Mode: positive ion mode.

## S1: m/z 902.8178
strong (>30%): 902.8109 [C57H108NO6+ (precursor)] 605.5496 [C39H73O4+] 603.5322 [C39H71O4+] 601.5172 [C39H69O4+] 184.0725
medium (5-30%): 885.7894 [C57H105O6+ (NH3 lost)] 629.5490 [C41H73O4+] 606.5515 604.5358 602.5258 577.5192 [C37H69O4+] 575.5005 263.2331 95.0849 [C7H11+]
Annotation: triacylglycerol; TG 54:3; C57H104O6; [M+NH4]+.

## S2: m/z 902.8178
strong (>30%): 184.0723
medium (5-30%): 902.8120 [C57H108NO6+ (precursor)] 605.5487 [C39H73O4+] 603.5330 [C39H71O4+] 601.5165 [C39H69O4+]
weak (<5%): 885.7833 867.7053 629.5483 606.5506 604.5380 602.5184 573.4865 185.0750 86.0976
Annotation: Lipid: TG 54:3 (C57H104O6, [M+NH4]+).

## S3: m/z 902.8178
strong (>30%): 603.5330 [C39H71O4+] 184.0723
medium (5-30%): 902.8127 [C57H108NO6+ (precursor)] 605.5488 [C39H73O4+] 601.5179 [C39H69O4+] 573.4860 [C37H65O4+] 263.2347
weak (<5%): 885.7838 867.7029 606.5483 604.5346 602.5212 575.5049 86.0960
Annotation: Level 3: TG 54:3 | C57H104O6 | [M+NH4]+.

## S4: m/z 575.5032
strong (>30%): 575.5020 [C37H67O4+ (precursor)]
medium (5-30%): 263.2339 239.2373 [C16H31O+] 123.1160 [C9H15+] 109.1021 97.1016 [C7H13+] 95.0851 [C7H11+] 81.0694 [C6H9+] 71.0861 [C5H11+] 67.0544 [C5H7+] 57.0707 [C4H9+]
weak (<5%): 147.1156 [C11H15+] 119.0859 [C9H11+] 83.0858 [C6H11+]
Annotation: C37H67O4+; most likely C37H68O5 as [M+H-H2O]+. No structure assigned. Class: Glycerolipids. (p = 0.93).

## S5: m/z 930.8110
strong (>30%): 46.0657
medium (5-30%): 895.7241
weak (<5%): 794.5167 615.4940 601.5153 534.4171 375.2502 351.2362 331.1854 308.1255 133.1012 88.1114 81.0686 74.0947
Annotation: Unassigned.

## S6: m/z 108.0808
strong (>30%): 108.0813 [C7H10N+ (precursor)]
medium (5-30%): 92.0538 67.0547 [C5H7+ (C2H3N lost)] 65.0389 [C5H5+ (C2H5N lost)] 41.0400
weak (<5%): 93.0572 72.0792 66.0471 62.9919 54.0335 [C3H4N+ (C4H6 lost)]
Annotation: The ion is C7H10N+. Class: Pyridines and derivatives. (p = 1.00).

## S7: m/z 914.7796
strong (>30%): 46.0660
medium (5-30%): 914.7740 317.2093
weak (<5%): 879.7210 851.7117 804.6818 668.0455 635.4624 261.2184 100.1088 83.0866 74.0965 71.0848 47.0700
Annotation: Unknown.

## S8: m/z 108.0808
strong (>30%): 108.0804 [C7H10N+ (precursor)]
medium (5-30%): 92.0492 [C6H6N+ (CH4 lost)] 67.0538 [C5H7+ (C2H3N lost)] 62.9999 41.0394 [C3H5+ (C4H5N lost)]
weak (<5%): 106.0628 93.0576 [C6H7N+•] 81.0576 80.0477 65.0374 53.0385 [C4H5+ (C3H5N lost)]
Annotation: The ion is C7H10N+. Class: Pyridines and derivatives. (p = 1.00).

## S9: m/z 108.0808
strong (>30%): 108.0806 [C7H10N+ (precursor)]
medium (5-30%): 93.0564 [C6H7N+•] 92.0493 [C6H6N+ (CH4 lost)] 67.0547 [C5H7+ (C2H3N lost)] 65.0394 [C5H5+ (C2H5N lost)] 41.0392 [C3H5+ (C4H5N lost)]
weak (<5%): 91.0557 80.0469 77.0376 [C6H5+ (CH5N lost)] 66.0456 54.0333 [C3H4N+ (C4H6 lost)] 53.0392 [C4H5+ (C3H5N lost)]
Annotation: The ion is C7H10N+. Class: Pyridines and derivatives. (p = 1.00).

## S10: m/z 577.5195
strong (>30%): 577.5184 [C37H69O4+ (precursor)]
medium (5-30%): 265.2513 [C18H33O+] 239.2384 109.1014 [C8H13+] 97.1008 [C7H13+] 95.0852 [C7H11+] 85.1010 [C6H13+] 83.0849 [C6H11+] 81.0700 [C6H9+] 69.0705 [C5H9+] 67.0549 [C5H7+] 57.0704 [C4H9+]
weak (<5%): 123.1167 [C9H15+] 71.0853 [C5H11+]
Annotation: Tentative composition C37H69O4+.

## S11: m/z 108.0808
strong (>30%): 108.0811 [C7H10N+ (precursor)]
medium (5-30%): 92.0481 80.0498 [C5H6N+ (C2H4 lost)] 67.0548 [C5H7+ (C2H3N lost)] 65.0387 [C5H5+ (C2H5N lost)] 63.0008 42.0332 [C2H4N+ (C5H6 lost)] 41.0382 [C3H5+ (C4H5N lost)]
Annotation: The ion is C7H10N+. Class: Pyridines and derivatives. (p = 1.00).

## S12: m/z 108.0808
strong (>30%): 108.0816 [C7H10N+ (precursor)] 67.0547 [C5H7+ (C2H3N lost)]
medium (5-30%): 92.0505 78.0421 66.0346 [C4H4N+ (C3H6 lost)] 65.0391 [C5H5+ (C2H5N lost)] 56.0494 [C3H6N+ (C4H4 lost)]
weak (<5%): 79.0539 [C6H7+ (CH3N lost)] 62.9996
Annotation: The ion is C7H10N+. Class: Pyridines and derivatives. (p = 1.00).

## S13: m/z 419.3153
strong (>30%): 149.0230 [C8H5O3+] 85.1013 [C6H13+] 71.0857 [C5H11+] 57.0700 [C4H9+]
medium (5-30%): 368.7988 342.2108 278.8111 275.8563 236.9054 236.7901 235.0872 167.0695 137.0959 43.0549 [C3H7+]
Annotation: Level 2: Bis(3,5,5-trimethylhexyl) phthalate | C26H42O4 | [M+H]+ | CC(CCOC(=O)c1ccccc1C(=O)OCCC(C)CC(C)(C)C)CC(C)(C)C Isomers are not excluded.

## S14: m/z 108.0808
strong (>30%): 108.0807 [C7H10N+ (precursor)] 67.0545 [C5H7+ (C2H3N lost)]
medium (5-30%): 92.0493 [C6H6N+ (CH4 lost)] 80.0482 65.0382 [C5H5+ (C2H5N lost)] 55.9347 42.0330 [C2H4N+ (C5H6 lost)] 41.0397
weak (<5%): 92.0867 67.0995 67.0873 55.9554 41.0644
Annotation: The ion is C7H10N+. Class: Pyridines and derivatives. (p = 1.00).

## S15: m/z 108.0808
strong (>30%): 108.0808 [C7H10N+ (precursor)]
medium (5-30%): 93.0591 81.0565 79.0545 [C6H7+ (CH3N lost)] 67.0523 65.0391 [C5H5+ (C2H5N lost)]
weak (<5%): 92.0499 [C6H6N+ (CH4 lost)] 77.0378 [C6H5+ (CH5N lost)] 41.0393 [C3H5+ (C4H5N lost)]
Annotation: The ion is C7H10N+. Class: Pyridines and derivatives. (p = 1.00).

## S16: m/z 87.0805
strong (>30%): 69.9336 59.0486 [C3H7O+ (C2H4 lost)] 55.0551 [C4H7+ (CH4O lost)] 45.0334 [C2H5O+ (C3H6 lost)] 43.0539 [C3H7+ (C2H4O lost)]
medium (5-30%): 72.0468 70.9389
weak (<5%): 55.0762 45.0585
Annotation: C5H11O+; most likely C5H10O as [M+H]+. No structure assigned. Class: Organooxygen compounds. (p = 0.91).

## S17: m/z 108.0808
strong (>30%): 108.0802 [C7H10N+ (precursor)] 65.0391 [C5H5+ (C2H5N lost)]
medium (5-30%): 93.0564 [C6H7N+•] 92.0488 [C6H6N+ (CH4 lost)] 80.0478 67.0540 [C5H7+ (C2H3N lost)] 62.9990 41.0390 [C3H5+ (C4H5N lost)]
weak (<5%): 92.1200 66.0469
Annotation: The ion is C7H10N+. Class: Pyridines and derivatives. (p = 1.00).

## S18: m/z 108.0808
strong (>30%): 108.0804 [C7H10N+ (precursor)]
medium (5-30%): 106.0644 67.0542 [C5H7+ (C2H3N lost)] 66.0455 65.0376 [C5H5+ (C2H5N lost)] 65.0256 [C4H3N+•] 41.0388 [C3H5+ (C4H5N lost)]
weak (<5%): 92.0473 80.0482 79.0530 52.0306 41.0600
Annotation: The ion is C7H10N+. Class: Pyridines and derivatives. (p = 1.00).

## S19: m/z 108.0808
strong (>30%): 108.0808 [C7H10N+ (precursor)]
medium (5-30%): 93.0567 [C6H7N+•] 80.0495 [C5H6N+ (C2H4 lost)] 79.0536 [C6H7+ (CH3N lost)] 67.0544 [C5H7+ (C2H3N lost)] 65.0394 [C5H5+ (C2H5N lost)] 62.9997 41.0390 [C3H5+ (C4H5N lost)]
weak (<5%): 92.0475 79.0739 72.0798 66.0448 53.0387 [C4H5+ (C3H5N lost)] 41.0600
Annotation: The ion is C7H10N+. Class: Pyridines and derivatives. (p = 1.00).

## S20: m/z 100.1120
strong (>30%): 72.0805 [C4H10N+ (C2H4 lost)] 58.0295 44.0502 [C2H6N+ (C4H8 lost)]
medium (5-30%): 100.1107 98.0587 83.0850 [C6H11+ (NH3 lost)] 72.9367 71.9287 56.0505 55.9345 55.0542 [C4H7+ (C2H7N lost)]
weak (<5%): 69.0354 42.0333 [C2H4N+ (C4H10 lost)]
Annotation: C6H14N+; most likely C6H13N as [M+H]+. No structure assigned. (p = 0.97).
Chance of each structure for C6H13N [M+H]+: CC1CCCCN1 (13%); Cyclohexylamine, NC1CCCCC1 (6%); 2,5-dimethylpyrrolidine, CC1CCC(C)N1 (3%); other (78%)

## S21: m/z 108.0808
strong (>30%): 108.0803 [C7H10N+ (precursor)]
medium (5-30%): 92.0503 [C6H6N+ (CH4 lost)] 81.0694 [C6H9+ (HCN lost)] 81.0586 80.0493 [C5H6N+ (C2H4 lost)] 67.0542 [C5H7+ (C2H3N lost)] 65.0387 [C5H5+ (C2H5N lost)] 41.0395 [C3H5+ (C4H5N lost)]
weak (<5%): 78.0350 42.0332 [C2H4N+ (C5H6 lost)]
Annotation: The ion is C7H10N+. Class: Pyridines and derivatives. (p = 1.00).

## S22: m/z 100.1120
strong (>30%): 72.0810 [C4H10N+ (C2H4 lost)] 44.0502 [C2H6N+ (C4H8 lost)]
medium (5-30%): 100.1122 [C6H14N+ (precursor)] 72.9368 71.9285 58.0663 58.0297 55.9350
weak (<5%): 98.0944 70.0646 69.0331 55.0554
Annotation: C6H14N+; most likely C6H13N as [M+H]+. No structure assigned. (p = 0.96).
Chance of each structure for C6H13N [M+H]+: CC1CCCCN1 (13%); Cyclohexylamine, NC1CCCCC1 (6%); 2,5-dimethylpyrrolidine, CC1CCC(C)N1 (3%); other (78%)

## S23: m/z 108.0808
strong (>30%): 108.0809 [C7H10N+ (precursor)]
medium (5-30%): 106.0663 92.0484 [C6H6N+ (CH4 lost)] 67.0543 [C5H7+ (C2H3N lost)] 66.0466 65.0384 [C5H5+ (C2H5N lost)] 53.0403 41.0391 [C3H5+ (C4H5N lost)]
weak (<5%): 93.0589 78.0389 52.0308 45.0571 42.0332 [C2H4N+ (C5H6 lost)]
Annotation: The ion is C7H10N+. Class: Pyridines and derivatives. (p = 1.00).

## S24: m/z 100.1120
strong (>30%): 72.0805 [C4H10N+ (C2H4 lost)] 58.0290 55.0545 [C4H7+ (C2H7N lost)] 44.0501 [C2H6N+ (C4H8 lost)]
medium (5-30%): 100.1115 [C6H14N+ (precursor)] 72.9380 71.9295 69.0339
weak (<5%): 85.0870 70.0654 [C4H8N+ (C2H6 lost)] 57.0579 56.0489 [C3H6N+ (C3H8 lost)] 55.9347 41.0385
Annotation: C6H14N+; most likely C6H13N as [M+H]+. No structure assigned. (p = 0.97).
Chance of each structure for C6H13N [M+H]+: CC1CCCCN1 (13%); Cyclohexylamine, NC1CCCCC1 (6%); 2,5-dimethylpyrrolidine, CC1CCC(C)N1 (3%); other (78%)

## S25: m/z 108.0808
strong (>30%): 108.0810 [C7H10N+ (precursor)] 67.0548 [C5H7+ (C2H3N lost)]
medium (5-30%): 93.0542 92.0498 [C6H6N+ (CH4 lost)] 87.0426 82.0511 79.9489 77.0381 [C6H5+ (CH5N lost)] 65.0370 42.0345 [C2H4N+ (C5H6 lost)] 41.0378 [C3H5+ (C4H5N lost)]
weak (<5%): 81.0556 78.0409 66.0466
Annotation: The ion is C7H10N+. Class: Pyridines and derivatives. (p = 1.00).

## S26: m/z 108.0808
strong (>30%): 108.0811 [C7H10N+ (precursor)]
medium (5-30%): 92.0479 67.0542 [C5H7+ (C2H3N lost)] 65.0382 [C5H5+ (C2H5N lost)] 42.0342 [C2H4N+ (C5H6 lost)] 41.0391 [C3H5+ (C4H5N lost)]
weak (<5%): 106.0730 81.0526 80.9793 80.0585 66.0455 62.9968 54.0357
Annotation: The ion is C7H10N+. Class: Pyridines and derivatives. (p = 1.00).

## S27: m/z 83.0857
strong (>30%): 55.0543 [C4H7+ (C2H4 lost)] 41.0388 [C3H5+ (C3H6 lost)]
medium (5-30%): 56.0497 43.0177 42.0339
weak (<5%): 41.0640
Annotation: The ion is C6H11+. (p = 0.94).

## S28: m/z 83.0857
strong (>30%): 56.0493 55.0542 [C4H7+ (C2H4 lost)] 53.0393 [C4H5+ (C2H6 lost)] 41.0388 [C3H5+ (C3H6 lost)]
medium (5-30%): 79.0538 54.9480 53.9372
weak (<5%): 64.9756 56.0846 42.0327
Annotation: The ion is C6H11+. (p = 0.94).

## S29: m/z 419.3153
strong (>30%): 149.0228 [C8H5O3+] 85.1014 [C6H13+] 71.0852 [C5H11+] 57.0702 [C4H9+]
medium (5-30%): 110.0368 91.0534 88.9771 64.9778 43.0551 [C3H7+]
weak (<5%): 332.9942 284.8070 212.1148 208.0549 197.8672
Annotation: Level 2: Bis(3,5,5-trimethylhexyl) phthalate | C26H42O4 | [M+H]+ | CC(CCOC(=O)c1ccccc1C(=O)OCCC(C)CC(C)(C)C)CC(C)(C)C The isomer Maxacalcitol (C=C1C(=CC=C2CCCC3(C)C2CCC3C(C)OCCC(C)(C)O)CC(O)CC1O) fits about as well.

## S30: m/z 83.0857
strong (>30%): 42.0343 41.0393 [C3H5+ (C3H6 lost)]
medium (5-30%): 65.9379 56.0498 55.0547 [C4H7+ (C2H4 lost)] 54.9469
weak (<5%): 56.0598
Annotation: The ion is C6H11+. (p = 0.98).

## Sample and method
Organism or sample type: Homo sapiens
Mass spectrometer: 6545 Q-TOF LC/MS
Study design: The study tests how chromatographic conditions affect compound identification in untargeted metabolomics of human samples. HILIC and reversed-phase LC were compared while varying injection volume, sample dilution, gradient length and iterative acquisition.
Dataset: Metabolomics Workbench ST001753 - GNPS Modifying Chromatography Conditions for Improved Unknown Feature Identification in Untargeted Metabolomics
Keywords: GNPS
MassIVE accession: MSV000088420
